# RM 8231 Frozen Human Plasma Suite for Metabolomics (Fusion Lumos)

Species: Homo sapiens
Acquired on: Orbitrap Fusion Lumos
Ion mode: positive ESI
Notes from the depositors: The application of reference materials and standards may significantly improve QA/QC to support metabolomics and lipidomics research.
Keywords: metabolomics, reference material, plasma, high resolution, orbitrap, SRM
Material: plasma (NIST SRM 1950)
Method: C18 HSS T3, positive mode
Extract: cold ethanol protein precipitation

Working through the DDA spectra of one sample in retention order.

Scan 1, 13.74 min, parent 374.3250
Tall (>33%): 55.054 57.069 67.054 69.069 81.069 [C6H9+] 83.085 [C6H11+] 95.085 [C7H11+] 97.100 [C7H13+] 109.100 [C8H13+] 121.100 [C9H13+] 135.116 [C10H15+] 247.241 [C18H31+ (C3H13NO4 lost)] 265.251 [C18H33O+ (C3H11NO3 lost)] 339.288 [C21H39O3+ (H2O + NH3 lost)] 343.193. Medium (8-33%): 71.085 [C5H11+] 79.054 [C6H7+] 93.069 [C7H9+] 107.085 [C8H11+] 111.116 [C8H15+] 123.116 [C9H15+] 149.131 [C11H17+].
Interpretation: C21H40O4, [M+NH4]+: MG 18:1 or an isomer (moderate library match). Belongs to monoacylglycerol.

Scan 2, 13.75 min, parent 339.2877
Tall (>33%): 55.054 [C4H7+] 57.033 [C3H5O+] 57.069 [C4H9+] 67.054 [C5H7+] 69.069 [C5H9+] 70.072 81.069 [C6H9+] 83.085 [C6H11+] 95.085 [C7H11+] 97.100 [C7H13+]. Medium (8-33%): 56.057 71.085 [C5H11+] 79.053 [C6H7+] 82.072 84.088 93.069 [C7H9+] 96.088 98.104 109.100 [C8H13+] 121.100 [C9H13+] 122.103 135.116 [C10H15+].
Interpretation: The ion is C21H39O3+. Likely class: Glycerolipids. May be an in-source fragment of 1.

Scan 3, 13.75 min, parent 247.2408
Tall (>33%): 67.054 [C5H7+ (C13H24 lost)] 79.053 [C6H7+ (C12H24 lost)] 81.069 [C6H9+ (C12H22 lost)] 93.069 [C7H9+ (C11H22 lost)] 95.085 [C7H11+ (C11H20 lost)] 107.085 [C8H11+ (C10H20 lost)] 121.100 [C9H13+ (C9H18 lost)] 135.116 [C10H15+ (C8H16 lost)] 247.241 [C18H31+ (precursor)]. Medium (8-33%): 55.054 [C4H7+ (C14H24 lost)] 57.069 [C4H9+ (C14H22 lost)] 69.069 [C5H9+ (C13H22 lost)] 83.085 [C6H11+ (C12H20 lost)] 109.100 [C8H13+ (C10H18 lost)] 149.131 [C11H17+ (C7H14 lost)] 163.147 [C12H19+ (C6H12 lost)]. Short (<8%): 91.053 [C7H7+ (C11H24 lost)] 97.100 [C7H13+ (C11H18 lost)] 123.116 [C9H15+ (C9H16 lost)] 165.163 177.163 [C13H21+ (C5H10 lost)] 191.179.
Interpretation: The ion is C18H31+.

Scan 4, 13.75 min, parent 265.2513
Tall (>33%): 55.054 [C4H7+] 57.069 [C4H9+] 67.054 [C5H7+ (C13H26O lost)] 69.069 [C5H9+ (C13H24O lost)] 70.072 81.069 [C6H9+ (C12H24O lost)] 83.085 [C6H11+ (C12H22O lost)] 84.088 95.085 [C7H11+ (C11H22O lost)] 96.088 97.100 [C7H13+ (C11H20O lost)] 121.100 [C9H13+ (C9H20O lost)] 122.103. Medium (8-33%): 56.057 82.072 93.069 [C7H9+ (C11H24O lost)] 98.104 109.100 [C8H13+ (C10H20O lost)] 110.104 135.116 [C10H15+ (C8H18O lost)] 136.119 248.244.
Interpretation: The ion is C18H33O+. Co-elutes with 1, which gives this ion as a fragment: possibly formed in the source.

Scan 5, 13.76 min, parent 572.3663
Tall (>33%): 104.106 [C5H14NO+] 514.296. Medium (8-33%): 86.095 [C5H12N+] 105.109 146.980 [C2H5NaO4P+]. Short (<8%): 57.069 60.080 67.053 69.069 71.085 81.069 [C6H9+] 83.085 87.099 93.069 95.085 [C7H11+] 97.100 109.100 121.100 135.115 147.984 368.322 513.293 [C25H47NaO7P+ (C3H9N lost)].
Interpretation: Ion C28H56NNaO7P+, likely [M+Na]+ of C28H56NO7P; structure open. Likely class: Glycerophospholipids.

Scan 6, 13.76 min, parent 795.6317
Tall (>33%): 86.096 [C5H12N+] 146.981 [C2H5NaO4P+] 612.566 736.557 [C41H80NNaO6P+ (C3H9N lost)]. Medium (8-33%): 71.073 795.637 [C44H89N2NaO6P+ (precursor)]. Short (<8%): 55.054 56.049 [C3H6N+] 57.070 67.054 [C5H7+] 68.061 69.070 [C5H9+] 71.085 81.070 [C6H9+] 83.085 93.069 95.085 [C7H11+] 121.101 184.073 197.080 378.373 572.573.
Interpretation: Ion C44H89N2NaO6P+, likely [M+Na]+ of C44H89N2O6P; structure open.

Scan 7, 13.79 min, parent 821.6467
Tall (>33%): 86.095 [C5H12N+] 146.980 [C2H5NaO4P+] 638.581 762.569. Medium (8-33%): 57.069 [C4H9+] 71.072 71.084 [C5H11+] 85.100 [C6H13+] 821.648 [C46H91N2NaO6P+ (precursor)]. Short (<8%): 55.053 56.049 [C3H6N+] 57.033 [C3H5O+] 67.053 [C5H7+] 69.069 81.069 [C6H9+] 83.084 87.099 93.069 95.084 [C7H11+] 184.071 598.589 [C41H76NO+] 616.578 [C44H74N+].
Interpretation: Ion C46H91N2NaO6P+, likely [M+Na]+ of C46H91N2O6P; structure open. Likely class: Sphingolipids.

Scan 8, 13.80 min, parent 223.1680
Tall (>33%): 67.054 [C5H7+ (C9H16O2 lost)] 79.054 [C6H7+ (C8H16O2 lost)] 81.069 [C6H9+ (C8H14O2 lost)] 93.069 [C7H9+ (C7H14O2 lost)] 107.085 [C8H11+ (C6H12O2 lost)] 163.147 [C12H19+ (C2H4O2 lost)]. Medium (8-33%): 55.017 [C3H3O+ (C11H20O lost)] 55.054 [C4H7+ (C10H16O2 lost)] 69.069 [C5H9+ (C9H14O2 lost)] 91.053 [C7H7+ (C7H16O2 lost)] 95.085 [C7H11+ (C7H12O2 lost)] 105.069 [C8H9+ (C6H14O2 lost)] 109.100 [C8H13+ (C6H10O2 lost)] 121.100 [C9H13+ (C5H10O2 lost)] 131.084 135.079 [C9H11O+ (C5H12O lost)] 149.095 [C10H13O+ (C4H10O lost)] 205.158 [C14H21O+ (H2O lost)] 209.010. Short (<8%): 121.063 [C8H9O+ (C6H14O lost)] 145.101 [C11H13+ (C3H10O2 lost)] 223.168 [C14H23O2+ (precursor)].
Interpretation: The ion is C14H23O2+.

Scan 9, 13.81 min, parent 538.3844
Tall (>33%): 104.106 [C5H14NO+] 184.072 [C5H15NO4P+]. Medium (8-33%): 86.096 [C5H12N+] 538.384 [C27H57NO7P+ (precursor)]. Short (<8%): 60.080 [C3H10N+] 124.999 [C2H6O4P+] 258.109 355.319 520.373 [C27H55NO6P+ (H2O lost)].
Interpretation: LPC 19:0, C27H56NO7P, [M+H]+; lysophosphatidylcholine by its class-specific fragments. The spectrum gives chain length, not branching or attachment site.

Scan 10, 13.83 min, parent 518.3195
Tall (>33%): 104.106 [C5H14NO+] 184.072. Medium (8-33%): 86.096 [C5H12N+] 264.268 299.061 300.061. Short (<8%): 57.069 60.080 [C3H10N+] 67.054 69.069 71.085 73.046 81.069 [C6H9+] 83.085 91.056 95.085 [C7H11+] 124.999 149.044 167.055 280.264 301.058 502.498.
Interpretation: The ion is C24H50NNaO7P+. Likely class: Glycerophospholipids. This ion alone may not settle the call.

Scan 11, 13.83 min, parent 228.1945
Tall (>33%): 55.054 [C4H7+ (C9H19NO2 lost)] 67.054 [C5H7+ (C8H19NO2 lost)] 81.069 [C6H9+ (C7H17NO2 lost)] 83.085 [C6H11+ (C7H15NO2 lost)] 95.085 [C7H11+ (C6H15NO2 lost)] 109.100 [C8H13+ (C5H13NO2 lost)]. Medium (8-33%): 69.069 [C5H9+ (C8H17NO2 lost)] 93.069 [C7H9+ (C6H17NO2 lost)] 97.100 [C7H13+ (C6H13NO2 lost)] 133.100 [C10H13+ (C3H13NO2 lost)] 175.147 [C13H19+ (2 H2O + NH3 lost)]. Short (<8%): 57.069 [C4H9+ (C9H17NO2 lost)] 79.054 [C6H7+ (C7H19NO2 lost)] 85.064 [C5H9O+ (C8H17NO lost)] 91.053 [C7H7+ (C6H19NO2 lost)] 97.064 [C6H9O+ (C7H17NO lost)] 105.069 [C8H9+ (C5H17NO2 lost)] 107.085 [C8H11+ (C5H15NO2 lost)] 111.080 [C7H11O+ (C6H15NO lost)] 119.085 [C9H11+ (C4H15NO2 lost)] 123.116 [C9H15+ (C4H11NO2 lost)] 193.158 [C13H21O+ (H2O + NH3 lost)].
Interpretation: The ion is C13H26NO2+.

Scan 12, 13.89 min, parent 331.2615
Tall (>33%): 57.069 [C4H9+] 71.085 [C5H11+] 81.069 [C6H9+] 85.100 [C6H13+] 95.085 [C7H11+]. Medium (8-33%): 55.054 [C4H7+] 67.054 [C5H7+] 69.069 [C5H9+] 83.085 [C6H11+] 97.100 [C7H13+] 109.100 [C8H13+] 121.100 [C9H13+] 123.116 [C9H15+] 313.272 331.261 [C22H35O2+ (precursor)]. Short (<8%): 57.033 [C3H5O+] 91.054 [C7H7+] 93.069 [C7H9+] 105.069 [C8H9+] 119.084 [C9H11+] 133.100 [C10H13+ (C12H22O2 lost)] 135.116 [C10H15+ (C12H20O2 lost)].
Interpretation: The ion is C22H35O2+.

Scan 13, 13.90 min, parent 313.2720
Tall (>33%): 57.069 [C4H9+] 71.085 [C5H11+] 85.100 [C6H13+] 313.272 [C19H37O3+ (precursor)]. Medium (8-33%): 55.054 [C4H7+] 57.033 [C3H5O+] 67.054 [C5H7+] 69.069 [C5H9+] 81.069 [C6H9+] 83.085 [C6H11+] 95.085 [C7H11+] 97.100 [C7H13+] 109.100 [C8H13+] 299.060. Short (<8%): 89.059 103.075 123.116 [C9H15+ (C10H22O3 lost)] 137.132 239.236 257.247 283.029 300.061.
Interpretation: The ion is C19H37O3+. Likely class: Glycerolipids.

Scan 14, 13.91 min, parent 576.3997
Tall (>33%): 104.106 [C5H14NO+] 184.072 [C5H15NO4P+] 264.267 [C18H34N+]. Medium (8-33%): 67.054 [C5H7+] 81.069 [C6H9+] 86.096 [C5H12N+] 95.085 [C7H11+] 576.399 [C30H59NO7P+ (precursor)]. Short (<8%): 55.054 57.069 [C4H9+] 60.080 [C3H10N+] 69.069 [C5H9+] 83.085 [C6H11+] 93.069 [C7H9+] 97.100 [C7H13+] 109.100 [C8H13+] 121.100 [C9H13+] 124.999 [C2H6O4P+] 139.111 [C9H15O+] 252.268 280.234 282.278 [C18H36NO+].
Interpretation: Level 3: LPC 22:2 | C30H58NO7P | [M+H]+. Double-bond position and branching are not determined.

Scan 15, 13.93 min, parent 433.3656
Tall (>33%): 57.069 [C4H9+] 69.069 [C5H9+] 71.085 [C5H11+] 81.069 [C6H9+] 85.100 [C6H13+] 95.085 [C7H11+] 415.355 [C28H47O2+ (H2O lost)] 433.366 [C28H49O3+ (precursor)]. Medium (8-33%): 55.054 [C4H7+] 67.054 [C5H7+] 83.085 [C6H11+] 93.069 [C7H9+] 97.101 [C7H13+] 98.983 107.085 [C8H11+] 109.100 [C8H13+] 119.085 [C9H11+] 121.100 [C9H13+] 123.116 [C9H15+] 133.100 [C10H13+] 135.116 [C10H15+] 149.022.
Interpretation: The ion is C28H49O3+.

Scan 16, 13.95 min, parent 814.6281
Tall (>33%): 184.072 [C5H15NO4P+]. Medium (8-33%): 86.096 [C5H12N+] 185.076. Short (<8%): 60.080 71.072 81.069 87.099 95.085 98.984 104.106 124.999 [C2H6O4P+] 186.077 519.438.
Interpretation: PC 38:2, C46H88NO8P, [M+H]+; phosphatidylcholine by its class-specific fragments.

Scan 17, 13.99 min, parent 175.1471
Tall (>33%): 79.054 [C6H7+ (C7H12 lost)] 81.069 [C6H9+ (C7H10 lost)] 91.053 [C7H7+ (C6H12 lost)] 95.085 [C7H11+ (C6H8 lost)] 98.959 105.069 [C8H9+ (C5H10 lost)] 119.085 [C9H11+ (C4H8 lost)] 133.100 [C10H13+ (C3H6 lost)] 175.147 [C13H19+ (precursor)]. Medium (8-33%): 55.054 [C4H7+ (C9H12 lost)] 56.965 67.054 [C5H7+ (C8H12 lost)] 84.943 93.069 [C7H9+ (C6H10 lost)] 107.085 [C8H11+ (C5H8 lost)] 117.069 [C9H9+ (C4H10 lost)] 121.101 [C9H13+ (C4H6 lost)] 131.085 [C10H11+ (C3H8 lost)] 132.978 146.994 147.116 [C11H15+ (C2H4 lost)] 161.009.
Interpretation: The ion is C13H19+.

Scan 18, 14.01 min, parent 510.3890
Tall (>33%): 104.106 [C5H14NO+]. Medium (8-33%): 86.096 [C5H12N+] 105.110 184.073 [C5H15NO4P+]. Short (<8%): 57.070 [C4H9+] 60.080 [C3H10N+] 71.085 [C5H11+] 75.044 [C3H7O2+] 87.099 124.999 [C2H6O4P+] 185.076.
Interpretation: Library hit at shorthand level: LPC O-18:0 | C26H56NO6P | [M+H]+. Branching and the place of the chain on the backbone are not determined. Belongs to ether lysophosphatidylcholine.

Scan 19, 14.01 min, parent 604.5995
Tall (>33%): 264.267 [C18H34N+]. Medium (8-33%): 252.267 [C17H34N+] 282.278. Short (<8%): 55.054 57.069 [C4H9+] 67.053 [C5H7+] 69.069 71.085 79.053 81.069 [C6H9+] 82.064 83.084 85.100 93.069 95.084 [C7H11+] 97.100 107.084 109.100 121.100 135.116 184.072 340.356.
Interpretation: Level 3: Cer 18:1;O2/22:0 | C40H79NO3 | [M+H-H2O]+. Double-bond positions are not determined.

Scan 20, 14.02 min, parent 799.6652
Tall (>33%): 184.072 [C5H15NO4P+]. Medium (8-33%): 86.096 [C5H12N+] 185.076. Short (<8%): 60.080 71.072 87.099 98.984 104.106 124.999 [C2H6O4P+] 186.077 323.226 341.236 359.247 443.268.
Interpretation: Level 3: SM 41:2;O2 | C46H91N2O6P | [M+H]+. Sum composition; the individual chains are not resolved.
